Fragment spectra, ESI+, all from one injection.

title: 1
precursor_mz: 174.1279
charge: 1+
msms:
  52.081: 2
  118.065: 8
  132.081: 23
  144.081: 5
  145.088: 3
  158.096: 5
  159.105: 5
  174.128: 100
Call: Assigned ions: 158.096 C11H12N+, 144.081 C10H10N+, 132.081 C9H10N+, 118.065 C8H8N+. Putatively 2,2,4-Trimethyl-1,2-dihydroquinoline (C12H15N, [M+H]+): c12ccccc1C(C)=CC(C)(C)N2. Class: Organoheterocyclic compounds > Quinolines and derivatives. RT 3.5 min.

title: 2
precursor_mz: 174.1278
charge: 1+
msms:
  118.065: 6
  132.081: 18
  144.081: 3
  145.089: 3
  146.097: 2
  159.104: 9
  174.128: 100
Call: Level 2: 2,2,4-Trimethyl-1,2-dihydroquinoline | C12H15N | [M+H]+ | CC1=CC(C)(C)Nc2ccccc21. Compound class: Organoheterocyclic compounds / Quinolines and derivatives. RT 3.7 min.

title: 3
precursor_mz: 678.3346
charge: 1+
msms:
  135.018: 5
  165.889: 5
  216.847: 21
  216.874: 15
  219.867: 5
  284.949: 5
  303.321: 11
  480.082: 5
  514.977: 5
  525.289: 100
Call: No annotation. RT 3.9 min.

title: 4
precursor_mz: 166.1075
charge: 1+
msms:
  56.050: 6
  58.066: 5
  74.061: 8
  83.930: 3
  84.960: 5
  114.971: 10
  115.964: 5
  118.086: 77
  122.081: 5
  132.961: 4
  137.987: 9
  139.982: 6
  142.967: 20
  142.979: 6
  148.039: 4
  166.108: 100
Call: Ion formula C6H16NO4+; adduct and structure open. (p = 1.00). RT 4.3 min.
Possible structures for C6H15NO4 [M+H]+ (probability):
2-hydroxy-N,N-bis(2-hydroxyethyl)ethanamine oxide, [O-][N+](CCO)(CCO)CCO 0.45
other 0.55

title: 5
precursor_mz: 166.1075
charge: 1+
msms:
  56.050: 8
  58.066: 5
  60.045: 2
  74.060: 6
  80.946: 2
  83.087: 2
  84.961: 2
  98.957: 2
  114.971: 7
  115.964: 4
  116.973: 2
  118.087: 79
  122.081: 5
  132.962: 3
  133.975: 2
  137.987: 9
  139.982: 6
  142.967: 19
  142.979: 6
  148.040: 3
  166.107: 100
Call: Ion formula C6H16NO4+; adduct and structure open. (p = 1.00). RT 4.4 min.
Possible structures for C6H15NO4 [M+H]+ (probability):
2-hydroxy-N,N-bis(2-hydroxyethyl)ethanamine oxide, [O-][N+](CCO)(CCO)CCO 0.45
other 0.55

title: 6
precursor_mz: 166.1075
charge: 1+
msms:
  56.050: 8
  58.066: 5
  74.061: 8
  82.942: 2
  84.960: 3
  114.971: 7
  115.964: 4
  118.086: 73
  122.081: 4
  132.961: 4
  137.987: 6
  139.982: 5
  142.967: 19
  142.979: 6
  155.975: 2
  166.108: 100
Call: Fragment formulas: 122.081 C4H12NO3+, 118.086 C5H12NO2+, 74.061 C3H8NO+, 58.066 C3H8N+, 56.050 C3H6N+. Ion formula C6H16NO4+; adduct and structure open. (p = 1.00). RT 4.6 min.
Possible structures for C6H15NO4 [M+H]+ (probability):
2-hydroxy-N,N-bis(2-hydroxyethyl)ethanamine oxide, [O-][N+](CCO)(CCO)CCO 0.45
other 0.55

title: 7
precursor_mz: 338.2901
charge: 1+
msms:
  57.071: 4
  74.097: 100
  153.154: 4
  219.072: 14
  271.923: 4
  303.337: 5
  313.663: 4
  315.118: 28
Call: No annotation. RT 4.7 min.

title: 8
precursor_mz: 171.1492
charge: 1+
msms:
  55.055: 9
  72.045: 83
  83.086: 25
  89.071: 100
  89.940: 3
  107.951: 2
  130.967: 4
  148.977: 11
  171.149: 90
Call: Ion C9H19N2O+, likely [M+H]+ of C9H18N2O; structure open. (p = 0.90). RT 4.7 min.
Possible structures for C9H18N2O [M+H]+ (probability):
3-Cyclohexyl-1,1-dimethylurea, CN(C)C(=O)NC1CCCCC1 0.14
other 0.86

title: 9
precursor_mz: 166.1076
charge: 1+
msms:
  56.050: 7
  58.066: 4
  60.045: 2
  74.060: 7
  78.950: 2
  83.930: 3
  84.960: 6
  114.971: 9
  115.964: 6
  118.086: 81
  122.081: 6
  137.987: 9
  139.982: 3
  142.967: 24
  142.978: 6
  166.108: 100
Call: Peaks explained: 118.086 C5H12NO2+, 56.050 C3H6N+. Ion formula C6H16NO4+; adduct and structure open. (p = 1.00). RT 4.8 min.
Possible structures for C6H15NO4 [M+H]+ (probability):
2-hydroxy-N,N-bis(2-hydroxyethyl)ethanamine oxide, [O-][N+](CCO)(CCO)CCO 0.45
other 0.55

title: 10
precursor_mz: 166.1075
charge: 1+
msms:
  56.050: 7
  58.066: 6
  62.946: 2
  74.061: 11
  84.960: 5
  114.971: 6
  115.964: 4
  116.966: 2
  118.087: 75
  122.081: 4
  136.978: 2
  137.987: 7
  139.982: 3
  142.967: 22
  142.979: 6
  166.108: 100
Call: Fragment formulas: 118.087 C5H12NO2+, 74.061 C3H8NO+, 56.050 C3H6N+. Ion formula C6H16NO4+; adduct and structure open. (p = 1.00). RT 4.9 min.
Possible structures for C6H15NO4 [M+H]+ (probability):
2-hydroxy-N,N-bis(2-hydroxyethyl)ethanamine oxide, [O-][N+](CCO)(CCO)CCO 0.45
other 0.55

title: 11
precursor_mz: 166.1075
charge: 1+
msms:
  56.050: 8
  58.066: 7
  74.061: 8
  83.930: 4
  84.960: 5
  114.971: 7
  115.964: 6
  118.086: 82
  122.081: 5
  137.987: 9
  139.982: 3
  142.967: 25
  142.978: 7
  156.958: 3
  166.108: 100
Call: Peaks explained: 118.086 C5H12NO2+, 74.061 C3H8NO+, 58.066 C3H8N+, 56.050 C3H6N+. Ion formula C6H16NO4+; adduct and structure open. (p = 1.00). RT 5.0 min.
Possible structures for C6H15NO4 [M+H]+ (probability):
2-hydroxy-N,N-bis(2-hydroxyethyl)ethanamine oxide, [O-][N+](CCO)(CCO)CCO 0.45
other 0.55

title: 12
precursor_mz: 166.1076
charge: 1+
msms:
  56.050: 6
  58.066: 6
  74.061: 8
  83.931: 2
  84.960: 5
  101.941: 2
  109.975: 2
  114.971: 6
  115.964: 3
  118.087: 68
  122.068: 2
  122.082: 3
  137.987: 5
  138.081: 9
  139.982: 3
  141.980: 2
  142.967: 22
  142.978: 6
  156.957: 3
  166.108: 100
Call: Ion formula C6H16NO4+; adduct and structure open. (p = 1.00). RT 5.1 min.
Possible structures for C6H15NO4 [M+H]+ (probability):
2-hydroxy-N,N-bis(2-hydroxyethyl)ethanamine oxide, [O-][N+](CCO)(CCO)CCO 0.45
other 0.55

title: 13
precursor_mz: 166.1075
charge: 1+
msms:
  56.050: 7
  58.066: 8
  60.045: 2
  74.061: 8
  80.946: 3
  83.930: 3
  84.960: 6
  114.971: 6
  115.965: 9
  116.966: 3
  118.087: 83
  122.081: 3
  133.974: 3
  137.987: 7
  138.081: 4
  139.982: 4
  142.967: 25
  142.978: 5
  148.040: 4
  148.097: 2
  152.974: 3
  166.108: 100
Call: Fragments: 118.087 C5H12NO2+, 74.061 C3H8NO+, 58.066 C3H8N+, 56.050 C3H6N+. Ion formula C6H16NO4+; adduct and structure open. (p = 1.00). RT 5.2 min.
Possible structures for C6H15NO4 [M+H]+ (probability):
2-hydroxy-N,N-bis(2-hydroxyethyl)ethanamine oxide, [O-][N+](CCO)(CCO)CCO 0.45
other 0.55

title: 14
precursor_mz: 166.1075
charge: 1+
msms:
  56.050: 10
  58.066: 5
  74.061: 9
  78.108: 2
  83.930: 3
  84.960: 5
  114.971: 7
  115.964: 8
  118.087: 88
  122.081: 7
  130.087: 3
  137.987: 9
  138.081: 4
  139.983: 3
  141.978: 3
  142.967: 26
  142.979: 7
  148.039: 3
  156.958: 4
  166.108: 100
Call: Ion formula C6H16NO4+; adduct and structure open. (p = 1.00). RT 5.3 min.
Possible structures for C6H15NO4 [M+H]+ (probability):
2-hydroxy-N,N-bis(2-hydroxyethyl)ethanamine oxide, [O-][N+](CCO)(CCO)CCO 0.45
other 0.55

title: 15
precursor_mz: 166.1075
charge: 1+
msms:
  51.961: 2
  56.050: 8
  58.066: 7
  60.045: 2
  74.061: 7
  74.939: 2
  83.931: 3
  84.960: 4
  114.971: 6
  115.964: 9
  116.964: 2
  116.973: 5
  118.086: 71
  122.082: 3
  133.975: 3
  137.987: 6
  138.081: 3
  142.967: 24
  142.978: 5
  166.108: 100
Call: Peaks explained: 118.086 C5H12NO2+, 56.050 C3H6N+. Ion formula C6H16NO4+; adduct and structure open. (p = 0.93). RT 5.4 min.
Possible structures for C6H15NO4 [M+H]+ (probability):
2-hydroxy-N,N-bis(2-hydroxyethyl)ethanamine oxide, [O-][N+](CCO)(CCO)CCO 0.48
other 0.52

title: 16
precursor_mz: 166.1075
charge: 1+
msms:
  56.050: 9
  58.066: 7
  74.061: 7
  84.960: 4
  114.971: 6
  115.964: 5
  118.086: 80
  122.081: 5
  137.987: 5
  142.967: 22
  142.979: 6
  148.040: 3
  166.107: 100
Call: Fragments: 122.081 C4H12NO3+, 118.086 C5H12NO2+, 74.061 C3H8NO+, 58.066 C3H8N+, 56.050 C3H6N+. Ion formula C6H16NO4+; adduct and structure open. (p = 1.00). RT 5.5 min.
Possible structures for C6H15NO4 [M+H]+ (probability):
2-hydroxy-N,N-bis(2-hydroxyethyl)ethanamine oxide, [O-][N+](CCO)(CCO)CCO 0.45
other 0.55

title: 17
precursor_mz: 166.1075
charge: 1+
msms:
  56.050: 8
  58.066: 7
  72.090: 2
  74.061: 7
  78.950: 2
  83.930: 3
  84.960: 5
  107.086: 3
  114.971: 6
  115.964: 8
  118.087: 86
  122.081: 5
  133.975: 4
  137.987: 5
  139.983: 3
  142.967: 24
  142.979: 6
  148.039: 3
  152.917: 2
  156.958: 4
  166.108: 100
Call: Ion formula C6H16NO4+; adduct and structure open. (p = 1.00). RT 5.6 min.
Possible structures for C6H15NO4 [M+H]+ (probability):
2-hydroxy-N,N-bis(2-hydroxyethyl)ethanamine oxide, [O-][N+](CCO)(CCO)CCO 0.45
other 0.55

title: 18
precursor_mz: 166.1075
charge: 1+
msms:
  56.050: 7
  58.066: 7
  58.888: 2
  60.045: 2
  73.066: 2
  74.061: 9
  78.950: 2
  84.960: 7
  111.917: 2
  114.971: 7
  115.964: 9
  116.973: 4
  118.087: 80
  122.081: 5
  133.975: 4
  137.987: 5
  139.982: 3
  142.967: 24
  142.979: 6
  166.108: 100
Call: Fragment formulas: 122.081 C4H12NO3+, 118.087 C5H12NO2+, 74.061 C3H8NO+, 58.066 C3H8N+, 56.050 C3H6N+. Ion formula C6H16NO4+; adduct and structure open. (p = 0.93). RT 5.7 min.
Possible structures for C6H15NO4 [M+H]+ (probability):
2-hydroxy-N,N-bis(2-hydroxyethyl)ethanamine oxide, [O-][N+](CCO)(CCO)CCO 0.48
other 0.52

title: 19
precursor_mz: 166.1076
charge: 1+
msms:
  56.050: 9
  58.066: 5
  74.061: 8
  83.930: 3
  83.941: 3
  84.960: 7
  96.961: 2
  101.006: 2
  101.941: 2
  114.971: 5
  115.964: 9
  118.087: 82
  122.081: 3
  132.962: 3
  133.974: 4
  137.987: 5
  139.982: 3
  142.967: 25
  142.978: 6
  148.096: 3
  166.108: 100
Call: Ion formula C6H16NO4+; adduct and structure open. (p = 1.00). RT 5.7 min.
Possible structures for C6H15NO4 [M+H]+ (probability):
2-hydroxy-N,N-bis(2-hydroxyethyl)ethanamine oxide, [O-][N+](CCO)(CCO)CCO 0.45
other 0.55

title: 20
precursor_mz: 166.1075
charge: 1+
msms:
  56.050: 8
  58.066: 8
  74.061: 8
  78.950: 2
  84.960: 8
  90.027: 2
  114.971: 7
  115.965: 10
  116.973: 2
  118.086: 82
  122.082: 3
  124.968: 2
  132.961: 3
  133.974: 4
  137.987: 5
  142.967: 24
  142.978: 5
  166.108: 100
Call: Ion formula C6H16NO4+; adduct and structure open. (p = 0.93). RT 5.8 min.
Possible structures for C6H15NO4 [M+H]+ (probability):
2-hydroxy-N,N-bis(2-hydroxyethyl)ethanamine oxide, [O-][N+](CCO)(CCO)CCO 0.48
other 0.52

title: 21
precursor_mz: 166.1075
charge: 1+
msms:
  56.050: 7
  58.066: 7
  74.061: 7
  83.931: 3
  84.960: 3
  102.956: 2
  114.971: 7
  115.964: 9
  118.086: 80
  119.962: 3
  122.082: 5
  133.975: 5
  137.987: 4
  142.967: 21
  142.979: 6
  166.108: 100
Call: Ion formula C6H16NO4+; adduct and structure open. (p = 0.93). RT 5.9 min.
Possible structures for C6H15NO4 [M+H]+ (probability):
2-hydroxy-N,N-bis(2-hydroxyethyl)ethanamine oxide, [O-][N+](CCO)(CCO)CCO 0.48
other 0.52

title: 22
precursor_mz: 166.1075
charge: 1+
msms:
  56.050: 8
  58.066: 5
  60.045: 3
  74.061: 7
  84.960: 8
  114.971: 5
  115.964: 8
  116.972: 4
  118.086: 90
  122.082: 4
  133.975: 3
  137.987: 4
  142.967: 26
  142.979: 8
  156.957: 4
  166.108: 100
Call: Assigned ions: 122.082 C4H12NO3+, 118.086 C5H12NO2+, 74.061 C3H8NO+, 58.066 C3H8N+, 56.050 C3H6N+. Ion formula C6H16NO4+; adduct and structure open. (p = 0.93). RT 6.0 min.
Possible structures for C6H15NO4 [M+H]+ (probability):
2-hydroxy-N,N-bis(2-hydroxyethyl)ethanamine oxide, [O-][N+](CCO)(CCO)CCO 0.48
other 0.52

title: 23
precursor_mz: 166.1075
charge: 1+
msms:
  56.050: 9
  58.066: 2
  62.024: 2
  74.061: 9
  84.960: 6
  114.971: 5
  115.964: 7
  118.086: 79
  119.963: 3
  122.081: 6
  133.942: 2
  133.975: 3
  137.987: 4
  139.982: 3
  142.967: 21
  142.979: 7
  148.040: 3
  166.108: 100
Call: Ion formula C6H16NO4+; adduct and structure open. (p = 1.00). RT 6.1 min.
Possible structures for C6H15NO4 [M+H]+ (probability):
2-hydroxy-N,N-bis(2-hydroxyethyl)ethanamine oxide, [O-][N+](CCO)(CCO)CCO 0.45
other 0.55

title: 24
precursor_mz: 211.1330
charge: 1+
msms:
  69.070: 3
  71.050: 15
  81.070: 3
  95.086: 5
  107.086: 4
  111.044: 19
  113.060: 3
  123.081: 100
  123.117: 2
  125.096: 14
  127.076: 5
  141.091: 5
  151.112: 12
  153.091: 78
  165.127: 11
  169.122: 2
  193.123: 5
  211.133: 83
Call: Ion formula C12H19O3+; adduct and structure open. (p = 1.00). RT 6.1 min.

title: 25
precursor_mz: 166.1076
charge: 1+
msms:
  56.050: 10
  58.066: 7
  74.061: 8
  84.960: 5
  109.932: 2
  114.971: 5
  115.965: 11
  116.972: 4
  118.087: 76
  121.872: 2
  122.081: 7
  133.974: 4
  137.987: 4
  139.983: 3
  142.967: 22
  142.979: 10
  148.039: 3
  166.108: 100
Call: Ion formula C6H16NO4+; adduct and structure open. (p = 0.93). RT 6.2 min.
Possible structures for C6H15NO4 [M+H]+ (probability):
2-hydroxy-N,N-bis(2-hydroxyethyl)ethanamine oxide, [O-][N+](CCO)(CCO)CCO 0.48
other 0.52

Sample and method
Acquired on: Q Exactive HF
Run type: blank
Title: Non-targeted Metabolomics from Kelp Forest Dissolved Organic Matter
